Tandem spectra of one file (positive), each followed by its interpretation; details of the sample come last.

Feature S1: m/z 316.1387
  76.039 5 [C2H6NO2+]
  84.044 2
  85.029 13 [C4H5O2+]
  88.039 3
  91.039 6 [C3H7O3+]
  95.050 2
  97.055 2
  98.060 1
  103.039 5 [C4H7O3+]
  107.049 14 [C7H7O+]
  116.070 1
  119.034 8 [C4H7O4+ (C10H15NO3 lost)]
  123.044 13 [C7H7O2+ (C7H15NO5 lost)]
  130.050 5 [C5H8NO3+ (C9H14O4 lost)]
  132.065 11 [C5H10NO3+ (C9H12O4 lost)]
  133.064 2
  134.081 13 [C5H12NO3+ (C9H10O4 lost)]
  135.044 17 [C8H7O2+ (C6H15NO5 lost)]
  136.076 1
  137.044 5 [C4H9O5+ (C10H13NO2 lost)]
  148.060 100 [C5H10NO4+ (C9H12O3 lost)]
  150.077 2
  154.050 8 [C7H8NO3+ (C7H14O4 lost)]
  154.086 2
  154.098 1
  192.064 2
  298.129 8 [C14H20NO6+ (H2O lost)]
  316.138 6 [C14H22NO7+ (precursor)]
Result: Formula only (level 4): C14H21NO7, [M+H]+. Eluted at 0.5 min.

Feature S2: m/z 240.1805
  84.960 2
  89.060 44 [C4H9O2+ (C6H17NO3 lost)]
  107.070 3
  114.055 33
  133.086 32
  151.097 6 [C6H15O4+ (C4H11NO lost)]
  177.112 5 [C8H17O4+ (C2H9NO lost)]
  195.123 100 [C8H19O5+ (C2H7N lost)]
  234.960 2
Result: Ion formula C10H26NO5+; adduct and structure open. Likely class: Organooxygen compounds. Eluted at 0.6 min.

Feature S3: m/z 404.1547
  85.028 7 [C4H5O2+]
  97.029 1
  119.049 4 [C8H7O+]
  121.065 1
  127.039 2
  145.049 2
  147.044 7 [C9H7O2+]
  162.075 1
  175.039 28 [C10H7O3+]
  180.087 2
  192.041 2
  193.050 1
  207.065 100 [C11H11O4+ (C6H15NO6 lost)]
  225.076 25 [C11H13O5+ (C6H13NO5 lost)]
  225.111 1
Result: C17H26NO10+; most likely C17H22O10 as [M+NH4]+. No structure assigned. Likely class: Organooxygen compounds. Eluted at 1.8 min.
Structure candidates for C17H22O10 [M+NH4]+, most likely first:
- Sinapic acid O-glucoside, COc1cc(C=CC(=O)O)cc(OC)c1OC1OC(CO)C(O)C(O)C1O, p=0.44
- Sinapoylhexoside, COc1cc(C=CC(=O)OC2OC(CO)C(O)C(O)C2O)cc(OC)c1O, p=0.40
- something else, p=0.16

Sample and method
Source: Cucumis melo
MS platform: Q Exactive
Treatment: Pseudomonas 3610
Material: leaf 1
Data set: bacterized plants
